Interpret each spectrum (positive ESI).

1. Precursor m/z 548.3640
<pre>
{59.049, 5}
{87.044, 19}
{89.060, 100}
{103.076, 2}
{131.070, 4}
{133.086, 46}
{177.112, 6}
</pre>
C24H54NO12+; most likely C24H50O12 as [M+NH4]+. No structure assigned. Likely class: Organooxygen compounds. Estimated probability 0.93. Retention 13.8 min.
Peak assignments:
- m/z 59.049 C3H7O+
- m/z 87.044 C4H7O2+
- m/z 89.060 C4H9O2+
- m/z 131.070 C6H11O3+
- m/z 133.086 C6H13O3+
- m/z 177.112 C8H17O4+
Ranked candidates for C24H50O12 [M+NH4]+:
- 13% CCOCCOCCOCCOCCOCCOCCOCCOCCOCCOCCOCCO (in silico)
- 87% none of these

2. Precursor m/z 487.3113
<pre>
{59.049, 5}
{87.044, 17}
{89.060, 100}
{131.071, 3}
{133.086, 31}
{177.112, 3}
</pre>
Composition C22H47O11+; not identified further. Likely class: Organooxygen compounds. Estimated probability 0.96. Retention 13.8 min.
Peak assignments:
- m/z 59.049 C3H7O+
- m/z 87.044 C4H7O2+
- m/z 89.060 C4H9O2+
- m/z 133.086 C6H13O3+

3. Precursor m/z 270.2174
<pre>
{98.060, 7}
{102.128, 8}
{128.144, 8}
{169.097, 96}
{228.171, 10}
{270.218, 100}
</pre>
Neutral formula C14H27N3O2 ([M+H]+); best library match pramiracetam, SMILES CC(C)N(CCNC(=O)CN1CCCC1=O)C(C)C. A positional isomer or stereoisomer could give the same spectrum. (Organic acids and derivatives / Carboxylic acids and derivatives). Retention 5.2 min.
Peak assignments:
- m/z 98.060 C5H8NO+
- m/z 102.128 C6H16N+
- m/z 128.144 C8H18N+
- m/z 169.097 C8H13N2O2+
- m/z 228.171 C11H22N3O2+ (loss of C3H6)
- m/z 270.218 C14H28N3O2+ precursor

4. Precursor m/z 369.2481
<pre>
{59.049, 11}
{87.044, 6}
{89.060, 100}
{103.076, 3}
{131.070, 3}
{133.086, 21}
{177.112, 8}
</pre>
C17H37O8+; most likely C17H36O8 as [M+H]+. No structure assigned. Likely class: Organooxygen compounds. Estimated probability 0.96. Retention 13.9 min.
Peak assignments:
- m/z 59.049 C3H7O+
- m/z 87.044 C4H7O2+
- m/z 89.060 C4H9O2+
- m/z 133.086 C6H13O3+
- m/z 177.112 C8H17O4+

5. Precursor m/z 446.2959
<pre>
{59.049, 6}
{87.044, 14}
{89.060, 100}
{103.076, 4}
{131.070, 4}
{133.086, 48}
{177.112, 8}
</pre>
C19H44NO10+; most likely C19H40O10 as [M+NH4]+. No structure assigned. Likely class: Organooxygen compounds. Estimated probability 0.98. Retention 12.7 min.
Peak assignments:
- m/z 59.049 C3H7O+
- m/z 87.044 C4H7O2+
- m/z 89.060 C4H9O2+
- m/z 131.070 C6H11O3+
- m/z 133.086 C6H13O3+
- m/z 177.112 C8H17O4+
Ranked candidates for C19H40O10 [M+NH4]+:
- 27% CC(O)COCCOCCOCCOCCOCCOCCOCCOCCO
- 9% CC(CO)OCCOCCOCCOCCOCCOCCOCCOCCO (in silico)
- 7% nonaethylene glycol monomethyl ether, COCCOCCOCCOCCOCCOCCOCCOCCOCCO
- 4% OCCCOCCOCCOCCOCCOCCOCCOCCOCCO (in silico)
- 53% none of these

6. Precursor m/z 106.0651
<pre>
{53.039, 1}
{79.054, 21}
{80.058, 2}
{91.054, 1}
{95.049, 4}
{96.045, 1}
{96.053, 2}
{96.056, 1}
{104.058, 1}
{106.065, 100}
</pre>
Composition C7H8N+; not identified further. Estimated probability 0.99. Retention 14.0 min.
Peak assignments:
- m/z 79.054 C6H7+ (loss of HCN)
- m/z 106.065 C7H8N+ precursor

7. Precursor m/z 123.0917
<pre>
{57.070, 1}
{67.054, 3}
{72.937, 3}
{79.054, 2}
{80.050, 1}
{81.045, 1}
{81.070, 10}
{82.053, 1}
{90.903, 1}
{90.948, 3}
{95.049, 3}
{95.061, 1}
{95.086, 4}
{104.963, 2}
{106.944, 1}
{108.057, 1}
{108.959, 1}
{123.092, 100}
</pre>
Composition C7H11N2+; not identified further. Estimated probability 0.97. Retention 2.4 min.
Peak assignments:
- m/z 57.070 C4H9+ (loss of C3H2N2)
- m/z 67.054 C5H7+ (loss of C2H4N2)
- m/z 79.054 C6H7+ (loss of CH4N2)
- m/z 80.050 C5H6N+ (loss of C2H5N)
- m/z 81.045 C4H5N2+ (loss of C3H6)
- m/z 81.070 C6H9+ (loss of CH2N2)
- m/z 95.061 C5H7N2+ (loss of C2H4)
- m/z 123.092 C7H11N2+ precursor

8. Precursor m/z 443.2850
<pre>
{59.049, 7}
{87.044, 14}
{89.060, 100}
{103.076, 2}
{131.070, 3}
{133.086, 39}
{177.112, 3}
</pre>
C20H43O10+; most likely C20H42O10 as [M+H]+. No structure assigned. Likely class: Organooxygen compounds. Estimated probability 0.94. Retention 13.5 min.
Peak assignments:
- m/z 59.049 C3H7O+
- m/z 87.044 C4H7O2+
- m/z 89.060 C4H9O2+
- m/z 133.086 C6H13O3+

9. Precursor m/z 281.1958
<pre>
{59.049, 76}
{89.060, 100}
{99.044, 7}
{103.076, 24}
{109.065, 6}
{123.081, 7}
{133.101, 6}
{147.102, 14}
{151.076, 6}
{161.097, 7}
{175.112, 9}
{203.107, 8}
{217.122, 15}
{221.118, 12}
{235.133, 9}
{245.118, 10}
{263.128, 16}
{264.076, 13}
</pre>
C13H29O6+; most likely C13H28O6 as [M+H]+. No structure assigned. Estimated probability 0.92. Retention 13.2 min.
Peak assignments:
- m/z 59.049 C3H7O+
- m/z 89.060 C4H9O2+
- m/z 99.044 C5H7O2+
- m/z 103.076 C5H11O2+
- m/z 109.065 C7H9O+
- m/z 123.081 C8H11O+
- m/z 133.101 C10H13+
- m/z 147.102 C7H15O3+
- m/z 151.076 C9H11O2+

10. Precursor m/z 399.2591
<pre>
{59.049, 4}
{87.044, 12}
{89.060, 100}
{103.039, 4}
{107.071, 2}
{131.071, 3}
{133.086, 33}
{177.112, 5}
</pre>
C18H39O9+; most likely C18H38O9 as [M+H]+. No structure assigned. Likely class: Organooxygen compounds. Estimated probability 0.99. Retention 13.4 min.
Peak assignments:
- m/z 59.049 C3H7O+
- m/z 87.044 C4H7O2+
- m/z 89.060 C4H9O2+
- m/z 133.086 C6H13O3+
- m/z 177.112 C8H17O4+

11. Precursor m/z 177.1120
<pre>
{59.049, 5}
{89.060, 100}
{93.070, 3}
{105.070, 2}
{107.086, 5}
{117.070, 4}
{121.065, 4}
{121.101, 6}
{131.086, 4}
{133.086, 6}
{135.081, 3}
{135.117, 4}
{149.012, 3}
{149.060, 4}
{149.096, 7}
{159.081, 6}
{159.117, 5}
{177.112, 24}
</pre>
Composition C8H17O4+; not identified further. Estimated probability 1.00. Retention 9.7 min.
Peak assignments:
- m/z 59.049 C3H7O+
- m/z 89.060 C4H9O2+ (loss of C4H8O2)
- m/z 133.086 C6H13O3+ (loss of C2H4O)
- m/z 177.112 C8H17O4+ precursor

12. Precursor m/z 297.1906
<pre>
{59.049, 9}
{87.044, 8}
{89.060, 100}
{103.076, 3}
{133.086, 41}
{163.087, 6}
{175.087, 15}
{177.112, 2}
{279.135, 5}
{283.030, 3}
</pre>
C13H29O7+; most likely C13H28O7 as [M+H]+. No structure assigned. Likely class: Organooxygen compounds. Estimated probability 0.96. Retention 11.5 min.
Peak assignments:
- m/z 59.049 C3H7O+
- m/z 87.044 C4H7O2+
- m/z 89.060 C4H9O2+
- m/z 133.086 C6H13O3+
Ranked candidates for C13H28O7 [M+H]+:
- 19% hexaethylene glycol monomethyl ether, COCCOCCOCCOCCOCCOCCO
- 11% CC(CO)OCCOCCOCCOCCOCCO (in silico)
- 10% OCCCOCCOCCOCCOCCOCCO
- 9% CC(O)COCCOCCOCCOCCOCCO
- 51% none of these

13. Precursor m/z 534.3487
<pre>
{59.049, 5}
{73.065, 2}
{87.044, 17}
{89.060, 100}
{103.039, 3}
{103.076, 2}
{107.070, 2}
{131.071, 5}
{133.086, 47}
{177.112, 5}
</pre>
C23H52NO12+; most likely C23H48O12 as [M+NH4]+. No structure assigned. Likely class: Organooxygen compounds. Estimated probability 0.99. Retention 13.2 min.
Peak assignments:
- m/z 59.049 C3H7O+
- m/z 87.044 C4H7O2+
- m/z 89.060 C4H9O2+
- m/z 131.071 C6H11O3+
- m/z 133.086 C6H13O3+
- m/z 177.112 C8H17O4+
Ranked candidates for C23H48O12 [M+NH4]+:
- 30% CC(O)COCCOCCOCCOCCOCCOCCOCCOCCOCCOCCO
- 28% COCCOCCOCCOCCOCCOCCOCCOCCOCCOCCOCCO
- 12% OCCCOCCOCCOCCOCCOCCOCCOCCOCCOCCOCCO
- 3% CC(CO)OCCOCCOCCOCCOCCOCCOCCOCCOCCOCCO (in silico)
- 27% none of these

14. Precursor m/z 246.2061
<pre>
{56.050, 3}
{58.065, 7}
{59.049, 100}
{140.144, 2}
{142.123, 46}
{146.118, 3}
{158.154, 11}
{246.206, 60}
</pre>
Composition C13H28NO3+; not identified further. Estimated probability 0.99. Retention 12.7 min.
Peak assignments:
- m/z 58.065 C3H8N+
- m/z 59.049 C3H7O+
- m/z 142.123 C8H16NO+
- m/z 158.154 C9H20NO+ (loss of C4H8O2)
- m/z 246.206 C13H28NO3+ precursor

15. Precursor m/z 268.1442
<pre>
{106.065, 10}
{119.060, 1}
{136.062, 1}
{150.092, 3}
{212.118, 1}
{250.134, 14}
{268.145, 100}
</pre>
C16H18N3O+; most likely C16H17N3O as [M+H]+. No structure assigned. Estimated probability 0.95. Retention 11.3 min.
Peak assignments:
- m/z 106.065 C7H8N+
- m/z 119.060 C7H7N2+
- m/z 150.092 C9H12NO+
- m/z 212.118 C13H14N3+ (loss of C3H4O)
- m/z 250.134 C16H16N3+ (loss of H2O)
- m/z 268.145 C16H18N3O+ precursor

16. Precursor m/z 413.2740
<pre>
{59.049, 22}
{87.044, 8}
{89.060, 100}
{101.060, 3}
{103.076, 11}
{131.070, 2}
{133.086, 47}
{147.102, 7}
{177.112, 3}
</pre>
C19H41O9+; most likely C19H40O9 as [M+H]+. No structure assigned. Likely class: Organooxygen compounds. Estimated probability 0.92. Retention 14.0 min.
Peak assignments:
- m/z 59.049 C3H7O+
- m/z 87.044 C4H7O2+
- m/z 89.060 C4H9O2+
- m/z 103.076 C5H11O2+
- m/z 133.086 C6H13O3+
- m/z 147.102 C7H15O3+

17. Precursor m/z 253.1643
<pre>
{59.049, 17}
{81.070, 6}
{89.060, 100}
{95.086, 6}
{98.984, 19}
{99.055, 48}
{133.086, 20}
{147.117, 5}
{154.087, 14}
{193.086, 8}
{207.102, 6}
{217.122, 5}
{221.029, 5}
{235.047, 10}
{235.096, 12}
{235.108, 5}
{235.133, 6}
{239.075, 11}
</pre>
C11H25O6+; most likely C11H24O6 as [M+H]+. No structure assigned. Likely class: Organooxygen compounds. Estimated probability 0.95. Retention 10.9 min.
Peak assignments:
- m/z 59.049 C3H7O+
- m/z 81.070 C6H9+
- m/z 89.060 C4H9O2+
- m/z 95.086 C7H11+
- m/z 133.086 C6H13O3+
Ranked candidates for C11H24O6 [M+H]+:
- 6% 2,5,8,11,14-Pentaoxahexadecan-16-ol, COCCOCCOCCOCCOCCO
- 4% OCCCOCCOCCOCCOCCO (in silico)
- 90% none of these

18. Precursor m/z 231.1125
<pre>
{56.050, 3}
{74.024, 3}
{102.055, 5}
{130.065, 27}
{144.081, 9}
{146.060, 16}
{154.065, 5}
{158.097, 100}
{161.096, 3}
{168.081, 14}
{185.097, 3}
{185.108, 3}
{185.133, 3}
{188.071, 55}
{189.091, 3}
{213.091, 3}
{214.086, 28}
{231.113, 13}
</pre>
Putatively Tetrahydroharman-3-carboxylic acid (C13H14N2O2, [M+H]+): CC1NC(C(=O)O)Cc2c1[nH]c1ccccc21 A positional isomer or stereoisomer could give the same spectrum. (Harmala alkaloids). Retention 11.6 min.
Peak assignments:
- m/z 56.050 C3H6N+
- m/z 74.024 C2H4NO2+
- m/z 102.055 C4H8NO2+
- m/z 130.065 C9H8N+ indolylmethyl (quinolinium)
- m/z 144.081 C10H10N+ (loss of C3H5NO2)
- m/z 146.060 C9H8NO+ (loss of C4H7NO)
- m/z 154.065 C11H8N+ (loss of C2H7NO2)
- m/z 158.097 C11H12N+ (loss of C2H3NO2)
- m/z 168.081 C12H10N+ (loss of CH5NO2)
- m/z 185.108 C12H13N2+ (loss of CH2O2)
- m/z 188.071 C11H10NO2+ (loss of C2H5N)
- m/z 214.086 C13H12NO2+ (loss of NH3)
- m/z 231.113 C13H15N2O2+ precursor

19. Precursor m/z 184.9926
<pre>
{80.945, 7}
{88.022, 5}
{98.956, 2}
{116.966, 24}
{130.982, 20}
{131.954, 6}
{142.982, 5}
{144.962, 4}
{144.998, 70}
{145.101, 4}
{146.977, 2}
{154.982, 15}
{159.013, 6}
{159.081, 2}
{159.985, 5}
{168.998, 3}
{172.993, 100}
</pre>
The ion is best explained as C6H8Cl2FO+. Retention 7.6 min.
Peak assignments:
- m/z 116.966 C2H4Cl2F+ (loss of C4H4O)
- m/z 130.982 C3H6Cl2F+ (loss of C3H2O)
- m/z 142.982 C4H6Cl2F+ (loss of C2H2O)
- m/z 144.962 C3H4Cl2FO+ (loss of C3H4)
- m/z 154.982 C5H6Cl2F+ (loss of CH2O)

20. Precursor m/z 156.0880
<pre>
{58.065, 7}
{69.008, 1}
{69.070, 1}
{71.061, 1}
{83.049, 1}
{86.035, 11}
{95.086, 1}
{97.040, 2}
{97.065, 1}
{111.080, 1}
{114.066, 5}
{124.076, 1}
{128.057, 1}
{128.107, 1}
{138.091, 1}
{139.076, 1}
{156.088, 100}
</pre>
Tentative: Atrazine-desisopropyl-2-hydroxy (C5H9N5O, [M+H]+), CCNc1nc(=O)nc(N)[nH]1, or a close isomer. Retention 12.7 min.
Peak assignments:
- m/z 69.008 C2HN2O+ (loss of C3H9N3)
- m/z 71.061 C3H7N2+ (loss of C2H3N3O)
- m/z 97.040 C4H5N2O+ (loss of CH5N3)
- m/z 114.066 C4H8N3O+ (loss of CH2N2)
- m/z 156.088 C5H10N5O+ precursor

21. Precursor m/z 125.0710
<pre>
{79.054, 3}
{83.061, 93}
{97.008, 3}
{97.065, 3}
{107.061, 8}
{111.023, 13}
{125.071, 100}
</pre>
C6H9N2O+; most likely C6H8N2O as [M+H]+. No structure assigned. Estimated probability 0.89. Retention 2.9 min.
Peak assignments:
- m/z 83.061 C4H7N2+ (loss of C2H2O)
- m/z 107.061 C6H7N2+ (loss of H2O)
- m/z 125.071 C6H9N2O+ precursor
Ranked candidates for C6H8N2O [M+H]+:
- 6% 1-(1-methylimidazol-2-yl)ethanone, CC(=O)c1nccn1C
- 3% 1-(1,4-dihydropyrazin-2-yl)ethanone, CC(=O)C1=CNC=CN1
- 3% 1-(4-methyl-4H-pyrazol-3-yl)ethanone, CC(=O)C1=NN=CC1C
- 88% none of these

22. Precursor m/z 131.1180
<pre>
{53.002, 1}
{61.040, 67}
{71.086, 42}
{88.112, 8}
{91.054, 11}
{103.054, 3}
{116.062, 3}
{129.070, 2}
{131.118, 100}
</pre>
C6H15N2O+; most likely C6H14N2O as [M+H]+. No structure assigned. Estimated probability 0.95. Retention 12.8 min.
Peak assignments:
- m/z 71.086 C5H11+ (loss of CH4N2O)
- m/z 88.112 C5H14N+ (loss of HNCO)
- m/z 131.118 C6H15N2O+ precursor

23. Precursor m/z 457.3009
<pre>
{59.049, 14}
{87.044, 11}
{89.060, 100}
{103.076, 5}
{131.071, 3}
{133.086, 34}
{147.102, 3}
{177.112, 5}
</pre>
Composition C21H45O10+; not identified further. Likely class: Organooxygen compounds. Estimated probability 0.98. Retention 14.2 min.
Peak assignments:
- m/z 59.049 C3H7O+
- m/z 87.044 C4H7O2+
- m/z 89.060 C4H9O2+
- m/z 103.076 C5H11O2+
- m/z 133.086 C6H13O3+
- m/z 177.112 C8H17O4+

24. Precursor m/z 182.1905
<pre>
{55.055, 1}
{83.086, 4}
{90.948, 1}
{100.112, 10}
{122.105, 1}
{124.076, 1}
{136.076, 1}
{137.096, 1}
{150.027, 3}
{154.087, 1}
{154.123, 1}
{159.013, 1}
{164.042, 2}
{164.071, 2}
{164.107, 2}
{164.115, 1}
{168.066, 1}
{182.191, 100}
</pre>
Composition C12H24N+; not identified further. Estimated probability 0.99. Retention 12.9 min.
Peak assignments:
- m/z 55.055 C4H7+
- m/z 83.086 C6H11+ (loss of C6H13N)
- m/z 100.112 C6H14N+ (loss of C6H10)
- m/z 182.191 C12H24N+ precursor

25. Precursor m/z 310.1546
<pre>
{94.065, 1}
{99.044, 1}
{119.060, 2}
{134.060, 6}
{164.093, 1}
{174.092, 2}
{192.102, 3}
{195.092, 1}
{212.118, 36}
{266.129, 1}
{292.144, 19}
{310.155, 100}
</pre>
C18H20N3O2+; most likely C18H19N3O2 as [M+H]+. No structure assigned. Likely class: Benzene and substituted derivatives. Estimated probability 0.95. Retention 11.6 min.
Peak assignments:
- m/z 119.060 C7H7N2+
- m/z 134.060 C8H8NO+
- m/z 174.092 C11H12NO+
- m/z 192.102 C11H14NO2+
- m/z 212.118 C13H14N3+ (loss of C5H6O2)
- m/z 292.144 C18H18N3O+ (loss of H2O)
- m/z 310.155 C18H20N3O2+ precursor
Ranked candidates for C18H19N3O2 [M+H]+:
- 16% CC(=O)CCC(=O)NC(=Nc1ccccc1)Nc1ccccc1 (in silico)
- 84% none of these

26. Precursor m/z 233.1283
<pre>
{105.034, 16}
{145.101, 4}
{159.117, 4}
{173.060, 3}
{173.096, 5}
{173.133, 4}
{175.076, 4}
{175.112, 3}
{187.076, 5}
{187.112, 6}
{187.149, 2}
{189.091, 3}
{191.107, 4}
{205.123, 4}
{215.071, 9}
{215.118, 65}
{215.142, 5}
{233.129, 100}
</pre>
C13H17N2O2+; most likely C13H16N2O2 as [M+H]+. No structure assigned. Estimated probability 0.94. Retention 12.8 min.
Peak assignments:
- m/z 105.034 C7H5O+
- m/z 145.101 C11H13+ (loss of C2H4N2O2)
- m/z 159.117 C12H15+ (loss of CH2N2O2)
- m/z 173.060 C11H9O2+ (loss of C2H8N2)
- m/z 173.096 C12H13O+ (loss of CH4N2O)
- m/z 175.076 C11H11O2+ (loss of C2H6N2)
- m/z 175.112 C12H15O+ (loss of CH2N2O)
- m/z 187.076 C12H11O2+ (loss of CH6N2)
- m/z 189.091 C12H13O2+ (loss of CH4N2)
- m/z 191.107 C12H15O2+ (loss of CH2N2)
- m/z 215.118 C13H15N2O+ (loss of H2O)
- m/z 233.129 C13H17N2O2+ precursor
Ranked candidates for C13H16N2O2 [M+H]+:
- 14% Pirmagrel, O=C(O)CCCCCc1cccc2cncn12
- 86% none of these

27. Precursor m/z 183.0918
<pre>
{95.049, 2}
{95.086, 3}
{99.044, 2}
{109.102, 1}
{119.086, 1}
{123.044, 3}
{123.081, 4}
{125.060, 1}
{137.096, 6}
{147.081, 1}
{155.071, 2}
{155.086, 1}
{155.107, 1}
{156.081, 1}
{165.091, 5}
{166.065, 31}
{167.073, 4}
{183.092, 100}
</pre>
C12H11N2+; most likely C12H10N2 as [M+H]+. No structure assigned. Estimated probability 0.98. Retention 12.5 min.
Peak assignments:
- m/z 166.065 C12H8N+ (loss of NH3)
- m/z 167.073 C12H9N+•
- m/z 183.092 C12H11N2+ precursor

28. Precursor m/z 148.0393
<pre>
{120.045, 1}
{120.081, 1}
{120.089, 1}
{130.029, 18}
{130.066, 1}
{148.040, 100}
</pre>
Composition C8H6NO2+; not identified further. Estimated probability 1.00. Retention 7.0 min.
Peak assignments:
- m/z 120.045 C7H6NO+ (loss of CO)
- m/z 148.040 C8H6NO2+ precursor

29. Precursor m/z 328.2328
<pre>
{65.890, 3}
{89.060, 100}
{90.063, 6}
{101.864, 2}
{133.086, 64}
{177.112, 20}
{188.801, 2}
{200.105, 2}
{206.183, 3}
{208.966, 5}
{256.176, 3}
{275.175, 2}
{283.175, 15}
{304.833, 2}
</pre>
C14H34NO7+; most likely C14H30O7 as [M+NH4]+. No structure assigned. Likely class: Organooxygen compounds. Estimated probability 0.93. Retention 10.5 min.
Peak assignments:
- m/z 89.060 C4H9O2+
- m/z 133.086 C6H13O3+
- m/z 177.112 C8H17O4+
- m/z 283.175 C12H27O7+ (loss of C2H7N)
Ranked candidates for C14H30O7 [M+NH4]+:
- 43% CCOCCOCCOCCOCCOCCOCCO
- 3% CCC(O)COCCOCCOCCOCCOCCO
- 54% none of these

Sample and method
Acquired on: Q Exactive HF
Study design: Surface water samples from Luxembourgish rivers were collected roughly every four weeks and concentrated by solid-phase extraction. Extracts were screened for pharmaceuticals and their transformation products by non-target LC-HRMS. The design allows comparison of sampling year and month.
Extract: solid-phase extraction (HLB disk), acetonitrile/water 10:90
Method: LC-HRMS Q Exactive HF, positive mode
Setting: river, Luxembourg monitoring
Material: river surface water
Project: Occurrence and Distribution of Pharmaceuticals and their Transformation Products in Luxembourgish Surface
Tags: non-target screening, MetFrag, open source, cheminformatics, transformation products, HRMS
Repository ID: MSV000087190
